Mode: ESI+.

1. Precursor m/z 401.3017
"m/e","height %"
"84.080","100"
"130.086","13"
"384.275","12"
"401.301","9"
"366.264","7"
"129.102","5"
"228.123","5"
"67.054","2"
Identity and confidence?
Likely formula C21H40N2O5 ([M+H]+, ion C21H41N2O5+). Likely class: Carboxylic acids and derivatives. Estimated probability 0.92. Retention time: 364 s.
Ranked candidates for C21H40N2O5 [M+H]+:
- NCCCCC(NC(=O)CCCCCCCCCCCCCC(=O)O)C(=O)O (in silico), p=13%
- CCCCCCCCCCCC(=O)OCCC(=O)NC(CCCCN)C(=O)O (in silico), p=3%
- other, p=84%
Annotated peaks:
- 84.080 C5H10N+
- 129.102 C6H13N2O+
- 130.086 C6H12NO2+
- 228.123 C11H18NO4+
- 366.264 C21H36NO4+ (loss of H2O + NH3)
- 384.275 C21H38NO5+ (loss of NH3)
- 401.301 C21H41N2O5+ (precursor)

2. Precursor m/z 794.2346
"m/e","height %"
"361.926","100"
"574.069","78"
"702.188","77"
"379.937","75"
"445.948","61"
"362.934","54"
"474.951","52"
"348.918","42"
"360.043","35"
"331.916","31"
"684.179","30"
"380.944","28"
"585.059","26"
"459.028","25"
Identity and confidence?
Unknown. Retention time: 361 s.

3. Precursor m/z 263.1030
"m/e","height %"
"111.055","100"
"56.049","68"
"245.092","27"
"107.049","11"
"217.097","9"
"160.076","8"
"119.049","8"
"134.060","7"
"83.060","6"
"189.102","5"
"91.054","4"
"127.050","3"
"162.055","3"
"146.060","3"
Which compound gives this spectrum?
Likely formula C13H14N2O4 ([M+H]+, ion C13H15N2O4+). Estimated probability 0.97. Retention time: 362 s.
Annotated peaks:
- 56.049 C3H6N+
- 83.060 C4H7N2+
- 107.049 C7H7O+
- 111.055 C5H7N2O+
- 119.049 C8H7O+
- 134.060 C8H8NO+
- 160.076 C10H10NO+
- 189.102 C11H13N2O+ (loss of C2H2O3)
- 217.097 C12H13N2O2+ (loss of CH2O2)
- 245.092 C13H13N2O3+ (loss of H2O)

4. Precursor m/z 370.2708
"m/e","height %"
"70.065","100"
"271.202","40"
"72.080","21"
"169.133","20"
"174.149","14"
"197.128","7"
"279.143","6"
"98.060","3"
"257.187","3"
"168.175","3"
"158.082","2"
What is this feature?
Likely formula C19H35N3O4 ([M+H]+, ion C19H36N3O4+). Estimated probability 0.95. Retention time: 362 s.
Annotated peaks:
- 70.065 C4H8N+
- 72.080 C4H10N+
- 169.133 C9H17N2O+
- 174.149 C9H20NO2+
- 197.128 C10H17N2O2+
- 271.202 C14H27N2O3+ (loss of C5H9NO)

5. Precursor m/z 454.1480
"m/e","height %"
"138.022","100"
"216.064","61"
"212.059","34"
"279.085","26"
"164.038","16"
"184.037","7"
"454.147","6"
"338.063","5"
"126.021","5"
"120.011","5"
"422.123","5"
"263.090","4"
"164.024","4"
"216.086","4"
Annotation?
No annotation. Retention time: 363 s.

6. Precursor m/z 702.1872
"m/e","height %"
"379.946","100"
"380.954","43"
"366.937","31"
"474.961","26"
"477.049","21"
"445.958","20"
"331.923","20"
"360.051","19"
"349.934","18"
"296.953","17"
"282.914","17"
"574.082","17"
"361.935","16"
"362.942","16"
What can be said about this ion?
Formula only (level 4): ion C30H35ClF2N3O12+; adduct uncertain. Possibly an in-source product of scan 2. Retention time: 361 s.
Annotated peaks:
- 282.914 C3HClFO12+
- 445.958 C15H5ClF2N2O10+•
- 474.961 C16H6ClF2N2O11+
- 574.082 C28H21ClF2O9+•

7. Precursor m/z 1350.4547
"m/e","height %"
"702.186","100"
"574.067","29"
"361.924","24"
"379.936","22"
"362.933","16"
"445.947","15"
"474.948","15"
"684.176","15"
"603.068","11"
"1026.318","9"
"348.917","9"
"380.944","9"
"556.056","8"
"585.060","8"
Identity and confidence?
No confident match or formula. Retention time: 361 s.

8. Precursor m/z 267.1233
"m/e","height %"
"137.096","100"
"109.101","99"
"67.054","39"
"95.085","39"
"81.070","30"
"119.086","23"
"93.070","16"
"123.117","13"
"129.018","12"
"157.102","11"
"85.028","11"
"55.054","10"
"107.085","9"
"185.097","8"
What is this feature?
Composition C14H19O5+; not identified further. Estimated probability 0.99. Retention time: 362 s.
Annotated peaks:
- 55.054 C4H7+
- 67.054 C5H7+
- 81.070 C6H9+
- 85.028 C4H5O2+
- 93.070 C7H9+
- 95.085 C7H11+
- 107.085 C8H11+
- 109.101 C8H13+
- 119.086 C9H11+
- 123.117 C9H15+
- 129.018 C5H5O4+
- 137.096 C9H13O+
- 157.102 C12H13+
- 185.097 C13H13O+ (loss of CH6O4)

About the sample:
Source: Streptomyces coelicolor
MS platform: Orbitrap ID-X
Sample metadata: method: Orbitrap ID-X LC-MS/MS; extract: butanol
Data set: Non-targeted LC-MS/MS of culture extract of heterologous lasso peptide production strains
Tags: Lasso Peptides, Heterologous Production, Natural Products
